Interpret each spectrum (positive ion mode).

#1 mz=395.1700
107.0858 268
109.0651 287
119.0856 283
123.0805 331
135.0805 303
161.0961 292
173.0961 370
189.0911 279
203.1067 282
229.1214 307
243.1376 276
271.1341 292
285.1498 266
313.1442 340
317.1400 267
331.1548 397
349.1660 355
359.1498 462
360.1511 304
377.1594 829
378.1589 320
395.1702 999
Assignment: Ion C20H27O8+, likely [M+H]+ of C20H26O8; structure open. Confidence 0.92. RT = 341 s.
Chance of each structure for C20H26O8 [M+H]+: Glaucarubolone, CC1=CC(=O)C(O)C2(C)C1CC1OC(=O)C(O)C3C(C)C(O)C4(O)OCC13C42 0.08 | CC1=CC(=O)CC2(C)C1CC1OC(=O)C(O)C3(O)C4(C)OCC13C2C(O)C4O 0.03 | not listed 0.89
Fragment ions: 395.1702 = C20H27O8+ (precursor) | 377.1594 = C20H25O7+ (H2O lost) | 359.1498 = C20H23O6+ (2 H2O lost) | 331.1548 = C19H23O5+ (CH2O2 + H2O lost) | 313.1442 = C19H21O4+ (CH6O4 lost) | 243.1376 = C16H19O2+ (C4H8O6 lost) | 203.1067 = C13H15O2+ (C7H12O6 lost) | 189.0911 = C12H13O2+ | 119.0856 = C9H11+ | 109.0651 = C7H9O+ | 107.0858 = C8H11+

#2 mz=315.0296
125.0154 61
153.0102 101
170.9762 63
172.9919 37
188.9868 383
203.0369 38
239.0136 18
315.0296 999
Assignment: Ion C13H13Cl2N2O3+, likely [M+H]+ of C13H12Cl2N2O3; structure open. Class: Benzene and substituted derivatives. Confidence 0.98. RT = 339 s.
Chance of each structure for C13H12Cl2N2O3 [M+H]+: O=C(CO)OC(Cn1ccnc1)c1ccc(Cl)cc1Cl (in silico) 0.17 | 2-[1-(2,4-dichlorophenyl)-2-imidazol-1-ylethoxy]acetic acid, O=C(O)COC(Cn1ccnc1)c1ccc(Cl)cc1Cl 0.08 | not listed 0.75
Fragment ions: 315.0296 = C13H13Cl2N2O3+ (precursor) | 239.0136 = C11H9Cl2N2+ (C2H4O3 lost) | 203.0369 = C11H8ClN2+ (C2H5ClO3 lost) | 188.9868 = C8H7Cl2O+ (C5H6N2O2 lost) | 172.9919 = C8H7Cl2+ (C5H6N2O3 lost) | 170.9762 = C8H5Cl2+ (C5H8N2O3 lost) | 153.0102 = C8H6ClO+ (C5H7ClN2O2 lost) | 125.0154 = C7H6Cl+ (C6H7ClN2O3 lost)

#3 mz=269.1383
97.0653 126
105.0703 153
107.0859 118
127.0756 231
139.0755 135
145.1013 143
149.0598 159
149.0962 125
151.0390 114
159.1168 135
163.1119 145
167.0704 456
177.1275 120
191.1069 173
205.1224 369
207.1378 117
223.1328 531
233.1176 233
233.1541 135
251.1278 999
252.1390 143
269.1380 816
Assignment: Ion C14H21O5+, likely [M+H]+ of C14H20O5; structure open. Confidence 0.88. RT = 332 s.
Fragment ions: 269.1380 = C14H21O5+ (precursor) | 251.1278 = C14H19O4+ (H2O lost) | 233.1176 = C14H17O3+ (2 H2O lost) | 223.1328 = C13H19O3+ (CH2O2 lost) | 207.1378 = C13H19O2+ (CH2O3 lost) | 205.1224 = C13H17O2+ (CH2O2 + H2O lost) | 191.1069 = C12H15O2+ (C2H6O3 lost) | 177.1275 = C12H17O+ (C2H4O4 lost) | 167.0704 = C9H11O3+ (C5H10O2 lost) | 163.1119 = C11H15O+ (C3H6O4 lost) | 151.0390 = C8H7O3+ (C6H14O2 lost) | 149.0598 = C9H9O2+ (C5H12O3 lost) | 139.0755 = C8H11O2+ (C6H10O3 lost) | 127.0756 = C7H11O2+ (C7H10O3 lost) | 107.0859 = C8H11+ (C6H10O5 lost) | 105.0703 = C8H9+ (C6H12O5 lost) | 97.0653 = C6H9O+ (C8H12O4 lost)

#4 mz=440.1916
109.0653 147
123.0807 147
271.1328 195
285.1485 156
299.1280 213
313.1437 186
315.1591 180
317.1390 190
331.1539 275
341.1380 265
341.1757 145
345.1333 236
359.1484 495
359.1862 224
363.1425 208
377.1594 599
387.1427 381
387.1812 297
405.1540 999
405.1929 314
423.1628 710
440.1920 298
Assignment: Ion C21H30NO9+, likely [M+NH4]+ of C21H26O9; structure open. Confidence 0.95. RT = 343 s.
Fragment ions: 440.1920 = C21H30NO9+ (precursor) | 405.1540 = C21H25O8+ (H2O + NH3 lost) | 377.1594 = C20H25O7+ (CH5NO2 lost) | 359.1484 = C20H23O6+ (CH7NO3 lost) | 345.1333 = C19H21O6+ (C2H9NO3 lost) | 341.1380 = C20H21O5+ (CH9NO4 lost) | 331.1539 = C19H23O5+ (C2H7NO4 lost) | 317.1390 = C18H21O5+ (C3H9NO4 lost) | 315.1591 = C19H23O4+ (C2H7NO5 lost) | 313.1437 = C19H21O4+ (C2H9NO5 lost) | 299.1280 = C18H19O4+ (C3H11NO5 lost) | 285.1485 = C18H21O3+ (C3H9NO6 lost) | 271.1328 = C17H19O3+ (C4H11NO6 lost) | 109.0653 = C7H9O+

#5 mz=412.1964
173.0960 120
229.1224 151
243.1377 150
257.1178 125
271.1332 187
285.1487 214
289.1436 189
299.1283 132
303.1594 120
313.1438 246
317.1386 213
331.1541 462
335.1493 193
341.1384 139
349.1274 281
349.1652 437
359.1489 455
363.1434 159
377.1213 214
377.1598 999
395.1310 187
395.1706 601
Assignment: Ion C20H30NO8+, likely [M+NH4]+ of C20H26O8; structure open. Confidence 0.96. RT = 340 s.
Fragment ions: 395.1706 = C20H27O8+ (NH3 lost) | 377.1598 = C20H25O7+ (H2O + NH3 lost) | 363.1434 = C19H23O7+ (CH7NO lost) | 359.1489 = C20H23O6+ (2 H2O + NH3 lost) | 349.1652 = C19H25O6+ (CH5NO2 lost) | 349.1274 = C18H21O7+ (C2H9NO lost) | 341.1384 = C20H21O5+ (H9NO3 lost) | 335.1493 = C18H23O6+ (C2H7NO2 lost) | 331.1541 = C19H23O5+ (CH7NO3 lost) | 317.1386 = C18H21O5+ (C2H9NO3 lost) | 313.1438 = C19H21O4+ (CH9NO4 lost) | 303.1594 = C18H23O4+ (C2H7NO4 lost) | 299.1283 = C18H19O4+ (C2H11NO4 lost) | 289.1436 = C17H21O4+ (C3H9NO4 lost) | 285.1487 = C18H21O3+ (C2H9NO5 lost) | 271.1332 = C17H19O3+ (C3H11NO5 lost) | 243.1377 = C16H19O2+ (C4H11NO6 lost) | 229.1224 = C15H17O2+ (C5H13NO6 lost)

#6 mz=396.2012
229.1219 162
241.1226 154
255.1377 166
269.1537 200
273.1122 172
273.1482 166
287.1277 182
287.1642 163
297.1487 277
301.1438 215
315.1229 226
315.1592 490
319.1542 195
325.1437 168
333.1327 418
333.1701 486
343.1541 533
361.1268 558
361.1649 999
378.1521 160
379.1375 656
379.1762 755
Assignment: Ion C20H30NO7+, likely [M+NH4]+ of C20H26O7; structure open. Confidence 0.97. RT = 345 s.
Fragment ions: 379.1762 = C20H27O7+ (NH3 lost) | 361.1649 = C20H25O6+ (H2O + NH3 lost) | 343.1541 = C20H23O5+ (2 H2O + NH3 lost) | 333.1701 = C19H25O5+ (CH5NO2 lost) | 333.1327 = C18H21O6+ (C2H9NO lost) | 325.1437 = C20H21O4+ (H9NO3 lost) | 319.1542 = C18H23O5+ (C2H7NO2 lost) | 315.1592 = C19H23O4+ (CH7NO3 lost) | 315.1229 = C18H19O5+ (C2H11NO2 lost) | 301.1438 = C18H21O4+ (C2H9NO3 lost) | 297.1487 = C19H21O3+ (CH9NO4 lost) | 287.1642 = C18H23O3+ (C2H7NO4 lost) | 287.1277 = C17H19O4+ (C3H11NO3 lost) | 273.1482 = C17H21O3+ (C3H9NO4 lost) | 269.1537 = C18H21O2+ (C2H9NO5 lost) | 255.1377 = C17H19O2+ (C3H11NO5 lost) | 229.1219 = C15H17O2+ (C5H13NO5 lost)

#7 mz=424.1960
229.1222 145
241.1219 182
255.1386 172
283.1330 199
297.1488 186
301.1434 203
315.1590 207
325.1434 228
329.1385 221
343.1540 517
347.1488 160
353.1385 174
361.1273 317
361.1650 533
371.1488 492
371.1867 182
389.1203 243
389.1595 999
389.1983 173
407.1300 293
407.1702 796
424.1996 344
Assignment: Ion C21H30NO8+, likely [M+NH4]+ of C21H26O8; structure open. Confidence 0.94. RT = 336 s.
Fragment ions: 424.1996 = C21H30NO8+ (precursor) | 407.1702 = C21H27O8+ (NH3 lost) | 389.1595 = C21H25O7+ (H2O + NH3 lost) | 371.1488 = C21H23O6+ (2 H2O + NH3 lost) | 361.1650 = C20H25O6+ (CH5NO2 lost) | 361.1273 = C19H21O7+ (C2H9NO lost) | 353.1385 = C21H21O5+ (H9NO3 lost) | 347.1488 = C19H23O6+ (C2H7NO2 lost) | 343.1540 = C20H23O5+ (CH7NO3 lost) | 329.1385 = C19H21O5+ (C2H9NO3 lost) | 325.1434 = C20H21O4+ (CH9NO4 lost) | 315.1590 = C19H23O4+ (C2H7NO4 lost) | 301.1434 = C18H21O4+ (C3H9NO4 lost) | 297.1488 = C19H21O3+ (C2H9NO5 lost) | 283.1330 = C18H19O3+ (C3H11NO5 lost) | 255.1386 = C17H19O2+ (C4H11NO6 lost) | 241.1219 = C16H17O2+ (C5H13NO6 lost) | 229.1222 = C15H17O2+ (C6H13NO6 lost)

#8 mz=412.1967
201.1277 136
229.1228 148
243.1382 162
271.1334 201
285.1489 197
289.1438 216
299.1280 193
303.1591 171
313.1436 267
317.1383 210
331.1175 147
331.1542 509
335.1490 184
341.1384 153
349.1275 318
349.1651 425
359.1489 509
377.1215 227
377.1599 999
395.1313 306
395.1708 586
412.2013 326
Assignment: Ion C20H30NO8+, likely [M+NH4]+ of C20H26O8; structure open. Confidence 0.95. RT = 335 s.
Fragment ions: 412.2013 = C20H30NO8+ (precursor) | 395.1708 = C20H27O8+ (NH3 lost) | 377.1599 = C20H25O7+ (H2O + NH3 lost) | 359.1489 = C20H23O6+ (2 H2O + NH3 lost) | 349.1651 = C19H25O6+ (CH5NO2 lost) | 349.1275 = C18H21O7+ (C2H9NO lost) | 341.1384 = C20H21O5+ (H9NO3 lost) | 335.1490 = C18H23O6+ (C2H7NO2 lost) | 331.1542 = C19H23O5+ (CH7NO3 lost) | 331.1175 = C18H19O6+ (C2H11NO2 lost) | 317.1383 = C18H21O5+ (C2H9NO3 lost) | 313.1436 = C19H21O4+ (CH9NO4 lost) | 303.1591 = C18H23O4+ (C2H7NO4 lost) | 299.1280 = C18H19O4+ (C2H11NO4 lost) | 289.1438 = C17H21O4+ (C3H9NO4 lost) | 285.1489 = C18H21O3+ (C2H9NO5 lost) | 271.1334 = C17H19O3+ (C3H11NO5 lost) | 243.1382 = C16H19O2+ (C4H11NO6 lost) | 229.1228 = C15H17O2+ (C5H13NO6 lost) | 201.1277 = C14H17O+

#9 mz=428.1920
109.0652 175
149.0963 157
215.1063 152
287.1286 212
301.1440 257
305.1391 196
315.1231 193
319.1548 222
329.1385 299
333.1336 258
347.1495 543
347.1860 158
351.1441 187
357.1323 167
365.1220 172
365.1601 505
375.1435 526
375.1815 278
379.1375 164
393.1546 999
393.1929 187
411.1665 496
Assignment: Ion C20H30NO9+, likely [M+NH4]+ of C20H26O9; structure open. Confidence 0.97. RT = 332 s.
Fragment ions: 393.1546 = C20H25O8+ (H2O + NH3 lost) | 375.1435 = C20H23O7+ (2 H2O + NH3 lost) | 365.1601 = C19H25O7+ (CH5NO2 lost) | 357.1323 = C20H21O6+ (H9NO3 lost) | 351.1441 = C18H23O7+ (C2H7NO2 lost) | 347.1495 = C19H23O6+ (CH7NO3 lost) | 333.1336 = C18H21O6+ (C2H9NO3 lost) | 329.1385 = C19H21O5+ (CH9NO4 lost) | 319.1548 = C18H23O5+ (C2H7NO4 lost) | 315.1231 = C18H19O5+ (C2H11NO4 lost) | 305.1391 = C17H21O5+ (C3H9NO4 lost) | 301.1440 = C18H21O4+ (C2H9NO5 lost) | 287.1286 = C17H19O4+ (C3H11NO5 lost) | 215.1063 = C14H15O2+ | 109.0652 = C7H9O+

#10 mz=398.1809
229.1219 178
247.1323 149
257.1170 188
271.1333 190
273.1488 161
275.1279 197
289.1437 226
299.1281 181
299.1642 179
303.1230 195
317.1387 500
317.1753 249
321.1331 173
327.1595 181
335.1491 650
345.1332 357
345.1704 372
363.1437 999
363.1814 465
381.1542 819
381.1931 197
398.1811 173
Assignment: Ion C19H28NO8+, likely [M+NH4]+ of C19H24O8; structure open. Confidence 0.96. RT = 340 s.
Fragment ions: 398.1811 = C19H28NO8+ (precursor) | 381.1542 = C19H25O8+ (NH3 lost) | 363.1437 = C19H23O7+ (H2O + NH3 lost) | 345.1332 = C19H21O6+ (2 H2O + NH3 lost) | 335.1491 = C18H23O6+ (CH5NO2 lost) | 321.1331 = C17H21O6+ (C2H7NO2 lost) | 317.1387 = C18H21O5+ (CH7NO3 lost) | 303.1230 = C17H19O5+ (C2H9NO3 lost) | 299.1281 = C18H19O4+ (CH9NO4 lost) | 289.1437 = C17H21O4+ (C2H7NO4 lost) | 275.1279 = C16H19O4+ (C3H9NO4 lost) | 273.1488 = C17H21O3+ (C2H7NO5 lost) | 271.1333 = C17H19O3+ (C2H9NO5 lost) | 257.1170 = C16H17O3+ (C3H11NO5 lost) | 247.1323 = C15H19O3+ (C4H9NO5 lost) | 229.1219 = C15H17O2+ (C4H11NO6 lost)

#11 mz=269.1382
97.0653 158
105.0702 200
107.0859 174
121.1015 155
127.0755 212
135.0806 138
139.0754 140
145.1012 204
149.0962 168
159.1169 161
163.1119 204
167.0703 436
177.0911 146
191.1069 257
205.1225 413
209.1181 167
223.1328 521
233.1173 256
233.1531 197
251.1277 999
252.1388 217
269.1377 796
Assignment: Ion C14H21O5+, likely [M+H]+ of C14H20O5; structure open. Confidence 0.88. RT = 338 s.
Fragment ions: 269.1377 = C14H21O5+ (precursor) | 251.1277 = C14H19O4+ (H2O lost) | 233.1173 = C14H17O3+ (2 H2O lost) | 223.1328 = C13H19O3+ (CH2O2 lost) | 209.1181 = C12H17O3+ (C2H4O2 lost) | 205.1225 = C13H17O2+ (CH2O2 + H2O lost) | 191.1069 = C12H15O2+ (C2H6O3 lost) | 177.0911 = C11H13O2+ (C3H8O3 lost) | 167.0703 = C9H11O3+ (C5H10O2 lost) | 163.1119 = C11H15O+ (C3H6O4 lost) | 139.0754 = C8H11O2+ (C6H10O3 lost) | 127.0755 = C7H11O2+ (C7H10O3 lost) | 107.0859 = C8H11+ (C6H10O5 lost) | 105.0702 = C8H9+ (C6H12O5 lost) | 97.0653 = C6H9O+ (C8H12O4 lost)

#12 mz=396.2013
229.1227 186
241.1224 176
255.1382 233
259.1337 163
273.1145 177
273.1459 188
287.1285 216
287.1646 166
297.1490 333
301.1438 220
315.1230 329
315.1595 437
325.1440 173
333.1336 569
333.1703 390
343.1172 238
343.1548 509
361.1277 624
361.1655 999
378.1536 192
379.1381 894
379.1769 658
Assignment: Ion C20H30NO7+, likely [M+NH4]+ of C20H26O7; structure open. Confidence 0.98. RT = 331 s.
Fragment ions: 361.1655 = C20H25O6+ (H2O + NH3 lost) | 343.1548 = C20H23O5+ (2 H2O + NH3 lost) | 333.1703 = C19H25O5+ (CH5NO2 lost) | 333.1336 = C18H21O6+ (C2H9NO lost) | 325.1440 = C20H21O4+ (H9NO3 lost) | 315.1595 = C19H23O4+ (CH7NO3 lost) | 315.1230 = C18H19O5+ (C2H11NO2 lost) | 301.1438 = C18H21O4+ (C2H9NO3 lost) | 297.1490 = C19H21O3+ (CH9NO4 lost) | 287.1646 = C18H23O3+ (C2H7NO4 lost) | 287.1285 = C17H19O4+ (C3H11NO3 lost) | 259.1337 = C16H19O3+ (C4H11NO4 lost) | 255.1382 = C17H19O2+ (C3H11NO5 lost) | 229.1227 = C15H17O2+ (C5H13NO5 lost)

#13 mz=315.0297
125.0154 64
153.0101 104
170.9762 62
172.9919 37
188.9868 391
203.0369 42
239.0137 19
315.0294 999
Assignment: Ion C13H13Cl2N2O3+, likely [M+H]+ of C13H12Cl2N2O3; structure open. Class: Benzene and substituted derivatives. Confidence 0.98. RT = 333 s.
Chance of each structure for C13H12Cl2N2O3 [M+H]+: O=C(CO)OC(Cn1ccnc1)c1ccc(Cl)cc1Cl (in silico) 0.17 | 2-[1-(2,4-dichlorophenyl)-2-imidazol-1-ylethoxy]acetic acid, O=C(O)COC(Cn1ccnc1)c1ccc(Cl)cc1Cl 0.08 | not listed 0.75
Fragment ions: 315.0294 = C13H13Cl2N2O3+ (precursor) | 239.0137 = C11H9Cl2N2+ (C2H4O3 lost) | 203.0369 = C11H8ClN2+ (C2H5ClO3 lost) | 188.9868 = C8H7Cl2O+ (C5H6N2O2 lost) | 172.9919 = C8H7Cl2+ (C5H6N2O3 lost) | 170.9762 = C8H5Cl2+ (C5H8N2O3 lost) | 153.0101 = C8H6ClO+ (C5H7ClN2O2 lost) | 125.0154 = C7H6Cl+ (C6H7ClN2O3 lost)

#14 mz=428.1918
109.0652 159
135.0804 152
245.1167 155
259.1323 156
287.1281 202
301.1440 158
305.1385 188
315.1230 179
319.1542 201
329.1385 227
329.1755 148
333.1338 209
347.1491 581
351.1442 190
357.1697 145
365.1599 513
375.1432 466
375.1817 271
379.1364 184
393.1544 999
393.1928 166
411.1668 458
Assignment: Ion C20H30NO9+, likely [M+NH4]+ of C20H26O9; structure open. Confidence 0.97. RT = 338 s.
Fragment ions: 393.1544 = C20H25O8+ (H2O + NH3 lost) | 375.1432 = C20H23O7+ (2 H2O + NH3 lost) | 365.1599 = C19H25O7+ (CH5NO2 lost) | 351.1442 = C18H23O7+ (C2H7NO2 lost) | 347.1491 = C19H23O6+ (CH7NO3 lost) | 333.1338 = C18H21O6+ (C2H9NO3 lost) | 329.1385 = C19H21O5+ (CH9NO4 lost) | 319.1542 = C18H23O5+ (C2H7NO4 lost) | 315.1230 = C18H19O5+ (C2H11NO4 lost) | 305.1385 = C17H21O5+ (C3H9NO4 lost) | 301.1440 = C18H21O4+ (C2H9NO5 lost) | 287.1281 = C17H19O4+ (C3H11NO5 lost) | 259.1323 = C16H19O3+ (C4H11NO6 lost) | 245.1167 = C15H17O3+ (C5H13NO6 lost) | 109.0652 = C7H9O+

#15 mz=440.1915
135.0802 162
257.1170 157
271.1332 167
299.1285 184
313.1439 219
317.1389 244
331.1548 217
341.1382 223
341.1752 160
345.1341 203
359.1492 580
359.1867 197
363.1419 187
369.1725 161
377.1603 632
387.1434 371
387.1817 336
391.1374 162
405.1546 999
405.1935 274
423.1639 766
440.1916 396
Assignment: Ion C21H30NO9+, likely [M+NH4]+ of C21H26O9; structure open. Confidence 0.96. RT = 337 s.
Fragment ions: 440.1916 = C21H30NO9+ (precursor) | 423.1639 = C21H27O9+ (NH3 lost) | 405.1546 = C21H25O8+ (H2O + NH3 lost) | 387.1434 = C21H23O7+ (2 H2O + NH3 lost) | 377.1603 = C20H25O7+ (CH5NO2 lost) | 359.1492 = C20H23O6+ (CH7NO3 lost) | 345.1341 = C19H21O6+ (C2H9NO3 lost) | 341.1382 = C20H21O5+ (CH9NO4 lost) | 331.1548 = C19H23O5+ (C2H7NO4 lost) | 317.1389 = C18H21O5+ (C3H9NO4 lost) | 313.1439 = C19H21O4+ (C2H9NO5 lost) | 299.1285 = C18H19O4+ (C3H11NO5 lost) | 271.1332 = C17H19O3+ (C4H11NO6 lost) | 257.1170 = C16H17O3+ (C5H13NO6 lost)

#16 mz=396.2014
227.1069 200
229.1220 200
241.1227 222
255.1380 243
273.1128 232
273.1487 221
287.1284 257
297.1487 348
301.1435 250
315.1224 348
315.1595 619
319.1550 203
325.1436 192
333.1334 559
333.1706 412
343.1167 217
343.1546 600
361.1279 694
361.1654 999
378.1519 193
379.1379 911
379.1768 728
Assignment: Ion C20H30NO7+, likely [M+NH4]+ of C20H26O7; structure open. Confidence 0.97. RT = 337 s.
Fragment ions: 361.1654 = C20H25O6+ (H2O + NH3 lost) | 343.1546 = C20H23O5+ (2 H2O + NH3 lost) | 333.1706 = C19H25O5+ (CH5NO2 lost) | 333.1334 = C18H21O6+ (C2H9NO lost) | 325.1436 = C20H21O4+ (H9NO3 lost) | 319.1550 = C18H23O5+ (C2H7NO2 lost) | 315.1595 = C19H23O4+ (CH7NO3 lost) | 315.1224 = C18H19O5+ (C2H11NO2 lost) | 301.1435 = C18H21O4+ (C2H9NO3 lost) | 297.1487 = C19H21O3+ (CH9NO4 lost) | 287.1284 = C17H19O4+ (C3H11NO3 lost) | 273.1487 = C17H21O3+ (C3H9NO4 lost) | 255.1380 = C17H19O2+ (C3H11NO5 lost) | 229.1220 = C15H17O2+ (C5H13NO5 lost)

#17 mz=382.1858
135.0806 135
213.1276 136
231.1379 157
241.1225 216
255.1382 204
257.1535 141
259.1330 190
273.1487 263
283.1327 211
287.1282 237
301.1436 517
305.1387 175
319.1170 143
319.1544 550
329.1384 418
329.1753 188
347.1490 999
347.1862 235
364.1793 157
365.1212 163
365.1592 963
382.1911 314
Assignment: Ion C19H28NO7+, likely [M+NH4]+ of C19H24O7; structure open. Confidence 0.96. RT = 341 s.
Fragment ions: 365.1592 = C19H25O7+ (NH3 lost) | 347.1490 = C19H23O6+ (H2O + NH3 lost) | 329.1384 = C19H21O5+ (2 H2O + NH3 lost) | 319.1544 = C18H23O5+ (CH5NO2 lost) | 319.1170 = C17H19O6+ (C2H9NO lost) | 305.1387 = C17H21O5+ (C2H7NO2 lost) | 301.1436 = C18H21O4+ (CH7NO3 lost) | 287.1282 = C17H19O4+ (C2H9NO3 lost) | 283.1327 = C18H19O3+ (CH9NO4 lost) | 273.1487 = C17H21O3+ (C2H7NO4 lost) | 259.1330 = C16H19O3+ (C3H9NO4 lost) | 257.1535 = C17H21O2+ (C2H7NO5 lost) | 255.1382 = C17H19O2+ (C2H9NO5 lost) | 241.1225 = C16H17O2+ (C3H11NO5 lost) | 231.1379 = C15H19O2+ (C4H9NO5 lost) | 213.1276 = C15H17O+ (C4H11NO6 lost)

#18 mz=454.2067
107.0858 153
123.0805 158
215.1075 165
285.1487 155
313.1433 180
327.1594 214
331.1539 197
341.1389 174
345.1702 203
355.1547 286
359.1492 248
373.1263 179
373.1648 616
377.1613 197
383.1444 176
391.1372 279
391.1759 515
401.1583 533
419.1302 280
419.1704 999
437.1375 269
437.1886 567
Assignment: Ion C22H32NO9+, likely [M+NH4]+ of C22H28O9; structure open. Confidence 0.93. RT = 341 s.
Fragment ions: 419.1704 = C22H27O8+ (H2O + NH3 lost) | 391.1759 = C21H27O7+ (CH5NO2 lost) | 373.1648 = C21H25O6+ (CH7NO3 lost) | 359.1492 = C20H23O6+ (C2H9NO3 lost) | 355.1547 = C21H23O5+ (CH9NO4 lost) | 345.1702 = C20H25O5+ (C2H7NO4 lost) | 341.1389 = C20H21O5+ (C2H11NO4 lost) | 331.1539 = C19H23O5+ (C3H9NO4 lost) | 327.1594 = C20H23O4+ (C2H9NO5 lost) | 313.1433 = C19H21O4+ (C3H11NO5 lost) | 285.1487 = C18H21O3+ (C4H11NO6 lost) | 215.1075 = C14H15O2+ | 107.0858 = C8H11+

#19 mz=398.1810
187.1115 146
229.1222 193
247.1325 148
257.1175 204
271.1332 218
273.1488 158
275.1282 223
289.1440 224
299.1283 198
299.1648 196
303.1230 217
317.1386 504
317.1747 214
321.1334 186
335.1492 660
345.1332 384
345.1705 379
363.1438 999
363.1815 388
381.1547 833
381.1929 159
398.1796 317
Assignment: Ion C19H28NO8+, likely [M+NH4]+ of C19H24O8; structure open. Confidence 0.96. RT = 333 s.
Fragment ions: 398.1796 = C19H28NO8+ (precursor) | 381.1547 = C19H25O8+ (NH3 lost) | 363.1438 = C19H23O7+ (H2O + NH3 lost) | 345.1332 = C19H21O6+ (2 H2O + NH3 lost) | 335.1492 = C18H23O6+ (CH5NO2 lost) | 321.1334 = C17H21O6+ (C2H7NO2 lost) | 317.1386 = C18H21O5+ (CH7NO3 lost) | 303.1230 = C17H19O5+ (C2H9NO3 lost) | 299.1283 = C18H19O4+ (CH9NO4 lost) | 289.1440 = C17H21O4+ (C2H7NO4 lost) | 275.1282 = C16H19O4+ (C3H9NO4 lost) | 273.1488 = C17H21O3+ (C2H7NO5 lost) | 271.1332 = C17H19O3+ (C2H9NO5 lost) | 257.1175 = C16H17O3+ (C3H11NO5 lost) | 247.1325 = C15H19O3+ (C4H9NO5 lost) | 229.1222 = C15H17O2+ (C4H11NO6 lost) | 187.1115 = C13H15O+

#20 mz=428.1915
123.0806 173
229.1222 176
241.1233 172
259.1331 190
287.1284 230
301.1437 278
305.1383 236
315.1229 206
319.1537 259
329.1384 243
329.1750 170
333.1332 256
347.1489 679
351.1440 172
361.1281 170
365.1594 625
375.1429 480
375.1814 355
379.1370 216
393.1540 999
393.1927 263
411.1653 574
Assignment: Ion C20H30NO9+, likely [M+NH4]+ of C20H26O9; structure open. Confidence 0.99. RT = 344 s.
Fragment ions: 411.1653 = C20H27O9+ (NH3 lost) | 393.1540 = C20H25O8+ (H2O + NH3 lost) | 375.1429 = C20H23O7+ (2 H2O + NH3 lost) | 365.1594 = C19H25O7+ (CH5NO2 lost) | 361.1281 = C19H21O7+ (CH9NO2 lost) | 351.1440 = C18H23O7+ (C2H7NO2 lost) | 347.1489 = C19H23O6+ (CH7NO3 lost) | 333.1332 = C18H21O6+ (C2H9NO3 lost) | 329.1384 = C19H21O5+ (CH9NO4 lost) | 319.1537 = C18H23O5+ (C2H7NO4 lost) | 315.1229 = C18H19O5+ (C2H11NO4 lost) | 305.1383 = C17H21O5+ (C3H9NO4 lost) | 301.1437 = C18H21O4+ (C2H9NO5 lost) | 287.1284 = C17H19O4+ (C3H11NO5 lost) | 259.1331 = C16H19O3+ (C4H11NO6 lost) | 229.1222 = C15H17O2+ (C5H13NO7 lost)

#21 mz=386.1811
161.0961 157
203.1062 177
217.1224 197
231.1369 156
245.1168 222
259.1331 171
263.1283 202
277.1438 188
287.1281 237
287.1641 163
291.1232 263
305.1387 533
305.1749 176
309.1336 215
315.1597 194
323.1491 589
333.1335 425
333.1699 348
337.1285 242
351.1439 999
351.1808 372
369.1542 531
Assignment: Ion C18H28NO8+, likely [M+NH4]+ of C18H24O8; structure open. Confidence 0.96. RT = 337 s.
Fragment ions: 369.1542 = C18H25O8+ (NH3 lost) | 351.1439 = C18H23O7+ (H2O + NH3 lost) | 337.1285 = C17H21O7+ (CH7NO lost) | 333.1335 = C18H21O6+ (2 H2O + NH3 lost) | 323.1491 = C17H23O6+ (CH5NO2 lost) | 309.1336 = C16H21O6+ (C2H7NO2 lost) | 305.1387 = C17H21O5+ (CH7NO3 lost) | 291.1232 = C16H19O5+ (C2H9NO3 lost) | 287.1281 = C17H19O4+ (CH9NO4 lost) | 277.1438 = C16H21O4+ (C2H7NO4 lost) | 263.1283 = C15H19O4+ (C3H9NO4 lost) | 259.1331 = C16H19O3+ (C2H9NO5 lost) | 245.1168 = C15H17O3+ (C3H11NO5 lost) | 217.1224 = C14H17O2+ (C4H11NO6 lost) | 203.1062 = C13H15O2+ (C5H13NO6 lost)

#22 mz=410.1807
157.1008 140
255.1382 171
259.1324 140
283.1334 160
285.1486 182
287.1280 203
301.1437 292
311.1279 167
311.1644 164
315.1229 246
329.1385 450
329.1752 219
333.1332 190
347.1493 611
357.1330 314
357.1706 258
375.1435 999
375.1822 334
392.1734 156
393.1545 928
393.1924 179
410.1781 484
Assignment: The ion is C20H28NO8+. Confidence 1.00. RT = 335 s.
Fragment ions: 410.1781 = C20H28NO8+ (precursor) | 393.1545 = C20H25O8+ (NH3 lost) | 375.1435 = C20H23O7+ (H2O + NH3 lost) | 357.1330 = C20H21O6+ (2 H2O + NH3 lost) | 347.1493 = C19H23O6+ (CH5NO2 lost) | 333.1332 = C18H21O6+ (C2H7NO2 lost) | 329.1385 = C19H21O5+ (CH7NO3 lost) | 315.1229 = C18H19O5+ (C2H9NO3 lost) | 311.1279 = C19H19O4+ (CH9NO4 lost) | 301.1437 = C18H21O4+ (C2H7NO4 lost) | 287.1280 = C17H19O4+ (C3H9NO4 lost) | 285.1486 = C18H21O3+ (C2H7NO5 lost) | 283.1334 = C18H19O3+ (C2H9NO5 lost) | 259.1324 = C16H19O3+ (C4H9NO5 lost) | 255.1382 = C17H19O2+ (C3H9NO6 lost)

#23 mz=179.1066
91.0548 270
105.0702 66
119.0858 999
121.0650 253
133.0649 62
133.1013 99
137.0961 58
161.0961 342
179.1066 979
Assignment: The ion is C11H15O2+. Confidence 1.00. RT = 339 s.
Fragment ions: 179.1066 = C11H15O2+ (precursor) | 137.0961 = C9H13O+ (C2H2O lost) | 133.0649 = C9H9O+ (C2H6O lost) | 121.0650 = C8H9O+ (C3H6O lost) | 119.0858 = C9H11+ (C2H4O2 lost) | 105.0702 = C8H9+ (C3H6O2 lost) | 91.0548 = C7H7+ (C4H8O2 lost)

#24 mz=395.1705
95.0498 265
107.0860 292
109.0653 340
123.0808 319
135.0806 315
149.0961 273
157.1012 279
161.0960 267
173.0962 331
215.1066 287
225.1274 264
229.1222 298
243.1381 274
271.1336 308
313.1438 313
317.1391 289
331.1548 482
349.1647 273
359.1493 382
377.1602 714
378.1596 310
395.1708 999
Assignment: Ion C20H27O8+, likely [M+H]+ of C20H26O8; structure open. Confidence 0.94. RT = 335 s.
Fragment ions: 395.1708 = C20H27O8+ (precursor) | 377.1602 = C20H25O7+ (H2O lost) | 359.1493 = C20H23O6+ (2 H2O lost) | 349.1647 = C19H25O6+ (CH2O2 lost) | 331.1548 = C19H23O5+ (CH2O2 + H2O lost) | 317.1391 = C18H21O5+ (C2H6O3 lost) | 313.1438 = C19H21O4+ (CH6O4 lost) | 271.1336 = C17H19O3+ (C3H8O5 lost) | 243.1381 = C16H19O2+ (C4H8O6 lost) | 229.1222 = C15H17O2+ (C5H10O6 lost) | 225.1274 = C16H17O+ (C4H10O7 lost) | 215.1066 = C14H15O2+ (C6H12O6 lost) | 109.0653 = C7H9O+ | 107.0860 = C8H11+ | 95.0498 = C6H7O+

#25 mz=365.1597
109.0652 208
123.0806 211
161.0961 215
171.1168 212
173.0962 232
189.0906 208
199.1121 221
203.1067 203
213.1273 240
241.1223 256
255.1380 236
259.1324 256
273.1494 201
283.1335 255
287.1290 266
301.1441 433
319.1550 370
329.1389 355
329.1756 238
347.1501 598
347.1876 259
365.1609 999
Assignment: The ion is C19H25O7+. Confidence 1.00. RT = 338 s.
Fragment ions: 365.1609 = C19H25O7+ (precursor) | 347.1501 = C19H23O6+ (H2O lost) | 329.1389 = C19H21O5+ (2 H2O lost) | 319.1550 = C18H23O5+ (CH2O2 lost) | 301.1441 = C18H21O4+ (CH2O2 + H2O lost) | 283.1335 = C18H19O3+ (CH6O4 lost) | 273.1494 = C17H21O3+ (C2H4O4 lost) | 259.1324 = C16H19O3+ (C3H6O4 lost) | 255.1380 = C17H19O2+ (C2H6O5 lost) | 241.1223 = C16H17O2+ (C3H8O5 lost) | 213.1273 = C15H17O+ (C4H8O6 lost) | 203.1067 = C13H15O2+ (C6H10O5 lost) | 199.1121 = C14H15O+ (C5H10O6 lost) | 189.0906 = C12H13O2+ (C7H12O5 lost) | 171.1168 = C13H15+ (C6H10O7 lost) | 109.0652 = C7H9O+

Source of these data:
Source given for the study: environmental samples
Acquired on: Q Exactive
Preparation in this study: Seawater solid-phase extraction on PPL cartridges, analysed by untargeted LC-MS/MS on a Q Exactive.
Material: coastal sea water DOM
Extract: PPL solid-phase extraction
Project: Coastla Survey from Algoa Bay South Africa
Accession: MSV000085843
